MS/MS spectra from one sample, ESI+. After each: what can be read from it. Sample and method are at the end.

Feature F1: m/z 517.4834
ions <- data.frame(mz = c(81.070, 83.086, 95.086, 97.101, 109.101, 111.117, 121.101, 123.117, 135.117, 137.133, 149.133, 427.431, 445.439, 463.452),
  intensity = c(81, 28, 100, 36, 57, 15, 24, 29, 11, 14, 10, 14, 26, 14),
  label = c("C6H9+", "C6H11+", "C7H11+", "C7H13+", "C8H13+", "C8H15+", "C9H13+", "C9H15+", "C10H15+", "C10H17+", "C11H17+", "C31H55+", "C31H57O+", "C31H59O2+"))
Annotation: C31H65O5+; most likely C31H64O5 as [M+H]+. No structure assigned. RT = 6.3 min

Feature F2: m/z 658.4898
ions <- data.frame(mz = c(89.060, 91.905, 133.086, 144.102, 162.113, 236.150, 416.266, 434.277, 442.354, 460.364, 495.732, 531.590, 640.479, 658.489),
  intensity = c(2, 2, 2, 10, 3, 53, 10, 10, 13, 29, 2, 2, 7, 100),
  label = c(NA, NA, NA, "C7H14NO2+", "C7H16NO3+", "C10H22NO5+", "C21H38NO7+", "C21H40NO8+", "C25H48NO5+", "C25H50NO6+", NA, NA, "C36H66NO8+", "C36H68NO9+ (precursor)"))
Annotation: Level 4: C36H67NO9 | [M+H]+. RT = 6.3 min

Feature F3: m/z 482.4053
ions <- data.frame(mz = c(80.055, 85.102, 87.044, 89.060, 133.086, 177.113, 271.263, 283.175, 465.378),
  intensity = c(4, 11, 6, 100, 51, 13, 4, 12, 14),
  label = c(NA, "C6H13+", "C4H7O2+", NA, NA, NA, NA, "C12H27O7+", "C25H53O7+"))
Annotation: C25H56NO7+; most likely C25H52O7 as [M+NH4]+. No structure assigned. Class: Organooxygen compounds. RT = 6.3 min.
Ranked candidates for C25H52O7 [M+NH4]+: CCCCCCCCCCCCCOCCOCCOCCOCCOCCOCCO, p=30%; CC(C)CCCCCCCCCCOCCOCCOCCOCCOCCOCCO, p=9%; not listed, p=61%

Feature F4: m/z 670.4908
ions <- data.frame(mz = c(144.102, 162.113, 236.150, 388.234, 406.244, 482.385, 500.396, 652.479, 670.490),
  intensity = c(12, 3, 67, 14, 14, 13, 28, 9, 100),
  label = c("C7H14NO2+", "C7H16NO3+", "C10H22NO5+", "C19H34NO7+", "C19H36NO8+", "C28H52NO5+", "C28H54NO6+", "C37H66NO8+", "C37H68NO9+ (precursor)"))
Annotation: Ion formula probably C37H68NO9+. RT = 6.3 min

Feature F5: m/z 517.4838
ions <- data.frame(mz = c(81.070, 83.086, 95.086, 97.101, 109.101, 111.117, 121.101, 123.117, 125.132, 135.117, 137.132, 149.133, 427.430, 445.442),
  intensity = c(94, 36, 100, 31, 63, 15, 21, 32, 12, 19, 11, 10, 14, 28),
  label = c("C6H9+", "C6H11+", "C7H11+", "C7H13+", "C8H13+", "C8H15+", "C9H13+", "C9H15+", "C9H17+", "C10H15+", "C10H17+", "C11H17+", "C31H55+", "C31H57O+"))
Annotation: C31H65O5+; most likely C31H64O5 as [M+H]+. No structure assigned. Class: Fatty Acyls. RT = 6.4 min

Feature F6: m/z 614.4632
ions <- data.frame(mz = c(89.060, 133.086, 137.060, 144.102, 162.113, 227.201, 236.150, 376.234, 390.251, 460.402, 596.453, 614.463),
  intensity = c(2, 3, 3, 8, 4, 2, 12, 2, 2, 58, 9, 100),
  label = c(NA, NA, "C8H9O2+", "C7H14NO2+", "C7H16NO3+", NA, "C10H22NO5+", NA, "C19H36NO7+", "C26H54NO5+", "C34H62NO7+", "C34H64NO8+ (precursor)"))
Annotation: Ion formula probably C34H64NO8+. This ion alone may not settle the call. RT = 6.4 min

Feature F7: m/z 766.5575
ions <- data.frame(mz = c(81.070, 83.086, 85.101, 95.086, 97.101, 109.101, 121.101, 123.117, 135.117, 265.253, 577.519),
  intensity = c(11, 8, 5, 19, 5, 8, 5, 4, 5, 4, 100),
  label = c("C6H9+", "C6H11+", "C6H13+", "C7H11+", "C7H13+", "C8H13+", "C9H13+", "C9H15+", "C10H15+", "C18H33O+", "C37H69O4+"))
Annotation: Level 3: PG 34:1 | C40H77O10P | [M+NH4]+. RT = 6.5 min

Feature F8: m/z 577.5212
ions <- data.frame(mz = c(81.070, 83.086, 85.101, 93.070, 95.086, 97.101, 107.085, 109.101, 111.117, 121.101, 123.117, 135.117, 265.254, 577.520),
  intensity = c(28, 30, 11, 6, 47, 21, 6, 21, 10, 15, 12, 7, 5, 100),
  label = c("C6H9+", "C6H11+", "C6H13+", "C7H9+", "C7H11+", "C7H13+", "C8H11+", "C8H13+", "C8H15+", "C9H13+", "C9H15+", "C10H15+", "C18H33O+", "C37H69O4+ (precursor)"))
Annotation: Composition C37H69O4+; not identified further. Class: Glycerolipids. RT = 6.5 min

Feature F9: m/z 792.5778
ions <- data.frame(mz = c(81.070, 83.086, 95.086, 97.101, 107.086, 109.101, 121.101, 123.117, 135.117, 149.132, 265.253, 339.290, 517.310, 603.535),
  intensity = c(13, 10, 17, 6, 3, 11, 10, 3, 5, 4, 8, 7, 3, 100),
  label = c("C6H9+", "C6H11+", "C7H11+", "C7H13+", NA, "C8H13+", "C9H13+", NA, "C10H15+", NA, "C18H33O+", "C21H39O3+", NA, "C39H71O4+"))
Annotation: PG 36:2, C42H79O10P, [M+NH4]+; phosphatidylglycerol (or its isomer BMP) by its class-specific fragments. RT = 6.5 min

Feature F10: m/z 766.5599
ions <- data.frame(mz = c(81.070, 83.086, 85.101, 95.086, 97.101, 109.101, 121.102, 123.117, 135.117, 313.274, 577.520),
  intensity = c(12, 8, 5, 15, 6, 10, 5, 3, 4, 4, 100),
  label = c("C6H9+", "C6H11+", "C6H13+", "C7H11+", "C7H13+", "C8H13+", "C9H13+", NA, "C10H15+", "C19H37O3+", "C37H69O4+"))
Annotation: Fragments are those of a phosphatidylglycerol (or its isomer BMP). Mass fits PG 34:1, C40H77O10P, as [M+NH4]+. RT = 6.5 min

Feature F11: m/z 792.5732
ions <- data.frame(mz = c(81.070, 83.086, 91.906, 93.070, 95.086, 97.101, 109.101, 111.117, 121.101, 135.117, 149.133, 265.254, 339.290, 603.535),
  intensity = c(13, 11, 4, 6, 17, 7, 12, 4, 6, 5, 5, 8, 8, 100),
  label = c("C6H9+", "C6H11+", NA, "C7H9+", "C7H11+", "C7H13+", "C8H13+", NA, "C9H13+", "C10H15+", "C11H17+", NA, "C21H39O3+", "C39H71O4+"))
Annotation: PG 36:2, C42H79O10P, [M+NH4]+; phosphatidylglycerol (or its isomer BMP) by its class-specific fragments. RT = 6.5 min

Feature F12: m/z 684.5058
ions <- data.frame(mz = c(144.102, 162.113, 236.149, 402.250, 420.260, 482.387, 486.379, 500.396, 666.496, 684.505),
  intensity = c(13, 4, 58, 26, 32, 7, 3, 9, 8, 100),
  label = c("C7H14NO2+", "C7H16NO3+", "C10H22NO5+", "C20H36NO7+", "C20H38NO8+", "C28H52NO5+", "C27H52NO6+", "C28H54NO6+", "C38H68NO8+", "C38H70NO9+ (precursor)"))
Annotation: Ion C38H70NO9+; neutral C38H69NO9, RDBE 5; structure open. RT = 6.5 min

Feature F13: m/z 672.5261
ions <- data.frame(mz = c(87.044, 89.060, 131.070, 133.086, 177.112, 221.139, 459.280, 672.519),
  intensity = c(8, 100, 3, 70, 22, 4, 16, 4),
  label = c("C4H7O2+", "C4H9O2+", NA, "C6H13O3+", "C8H17O4+", NA, "C20H43O11+", "C34H74NO11+ (precursor)"))
Annotation: C34H74NO11+; most likely C34H70O11 as [M+NH4]+. No structure assigned. Class: Organooxygen compounds. RT = 6.5 min.
Ranked candidates for C34H70O11 [M+NH4]+: CCCCCCCCCCCCCCOCCOCCOCCOCCOCCOCCOCCOCCOCCOCCO, p=28%; CCCCCCCCCCCCC(C)OCCOCCOCCOCCOCCOCCOCCOCCOCCOCCO (in silico), p=5%; not listed, p=67%

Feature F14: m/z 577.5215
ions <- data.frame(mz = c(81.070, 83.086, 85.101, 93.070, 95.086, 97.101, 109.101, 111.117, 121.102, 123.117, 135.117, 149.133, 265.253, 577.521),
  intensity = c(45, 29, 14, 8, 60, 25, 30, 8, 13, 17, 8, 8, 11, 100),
  label = c("C6H9+", "C6H11+", "C6H13+", "C7H9+", "C7H11+", "C7H13+", "C8H13+", "C8H15+", "C9H13+", "C9H15+", "C10H15+", "C11H17+", "C18H33O+", "C37H69O4+ (precursor)"))
Annotation: Composition C37H69O4+; not identified further. RT = 6.6 min

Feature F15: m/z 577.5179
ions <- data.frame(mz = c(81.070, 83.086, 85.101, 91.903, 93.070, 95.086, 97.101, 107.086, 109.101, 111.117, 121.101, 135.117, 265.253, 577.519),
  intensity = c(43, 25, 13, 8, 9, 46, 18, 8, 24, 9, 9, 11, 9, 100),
  label = c("C6H9+", "C6H11+", "C6H13+", NA, "C7H9+", "C7H11+", "C7H13+", "C8H11+", "C8H13+", "C8H15+", "C9H13+", "C10H15+", "C18H33O+", "C37H69O4+ (precursor)"))
Annotation: Composition C37H69O4+; not identified further. RT = 6.6 min

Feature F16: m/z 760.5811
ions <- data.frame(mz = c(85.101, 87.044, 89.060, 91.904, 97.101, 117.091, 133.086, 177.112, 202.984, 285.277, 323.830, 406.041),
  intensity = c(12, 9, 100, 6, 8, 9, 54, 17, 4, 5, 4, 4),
  label = c("C6H13+", "C4H7O2+", "C4H9O2+", NA, "C7H13+", "C6H13O2+", "C6H13O3+", "C8H17O4+", NA, NA, NA, NA))
Annotation: C38H82NO13+; most likely C38H78O13 as [M+NH4]+. No structure assigned. RT = 6.6 min.
Ranked candidates for C38H78O13 [M+NH4]+: CCCCCCCCCCCCCCOCCOCCOCCOCCOCCOCCOCCOCCOCCOCCOCCOCCO, p=30%; not listed, p=70%

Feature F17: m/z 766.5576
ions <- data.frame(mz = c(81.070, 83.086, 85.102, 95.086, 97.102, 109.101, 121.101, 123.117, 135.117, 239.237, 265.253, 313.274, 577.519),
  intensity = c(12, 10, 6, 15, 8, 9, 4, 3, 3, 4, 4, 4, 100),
  label = c("C6H9+", "C6H11+", "C6H13+", "C7H11+", "C7H13+", "C8H13+", NA, NA, NA, NA, "C18H33O+", NA, "C37H69O4+"))
Annotation: Lipid: PG 34:1 (C40H77O10P, [M+NH4]+). Sum composition; the individual chains are not resolved. RT = 6.6 min

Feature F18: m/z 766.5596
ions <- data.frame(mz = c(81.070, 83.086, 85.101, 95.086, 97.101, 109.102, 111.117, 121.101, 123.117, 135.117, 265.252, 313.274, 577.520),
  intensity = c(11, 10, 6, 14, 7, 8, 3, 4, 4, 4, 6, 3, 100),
  label = c("C6H9+", "C6H11+", "C6H13+", "C7H11+", "C7H13+", "C8H13+", NA, "C9H13+", NA, "C10H15+", NA, NA, "C37H69O4+"))
Annotation: [M+NH4]+ of PG 34:1, C40H77O10P (rule-based lipid annotation). RT = 6.6 min

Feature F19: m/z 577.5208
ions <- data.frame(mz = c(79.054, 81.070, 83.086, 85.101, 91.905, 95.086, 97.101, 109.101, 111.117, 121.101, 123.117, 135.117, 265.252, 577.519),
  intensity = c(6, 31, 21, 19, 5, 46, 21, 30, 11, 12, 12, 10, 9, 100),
  label = c("C6H7+", "C6H9+", "C6H11+", "C6H13+", NA, "C7H11+", "C7H13+", "C8H13+", "C8H15+", "C9H13+", "C9H15+", "C10H15+", "C18H33O+", "C37H69O4+ (precursor)"))
Annotation: Composition C37H69O4+; not identified further. RT = 6.7 min

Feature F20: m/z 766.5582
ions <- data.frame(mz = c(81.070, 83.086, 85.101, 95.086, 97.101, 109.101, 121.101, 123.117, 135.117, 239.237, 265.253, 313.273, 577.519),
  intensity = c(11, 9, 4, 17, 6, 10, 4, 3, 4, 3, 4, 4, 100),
  label = c("C6H9+", "C6H11+", "C6H13+", "C7H11+", "C7H13+", "C8H13+", "C9H13+", NA, "C10H15+", NA, NA, NA, "C37H69O4+"))
Annotation: [M+NH4]+ of PG 34:1, C40H77O10P (rule-based lipid annotation). Only the total of carbons and double bonds is known. RT = 6.7 min

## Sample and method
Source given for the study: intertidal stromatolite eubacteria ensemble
MS platform: Q Exactive
Preparation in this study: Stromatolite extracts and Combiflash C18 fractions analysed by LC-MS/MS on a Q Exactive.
Sample: setting: intertidal pool
Title: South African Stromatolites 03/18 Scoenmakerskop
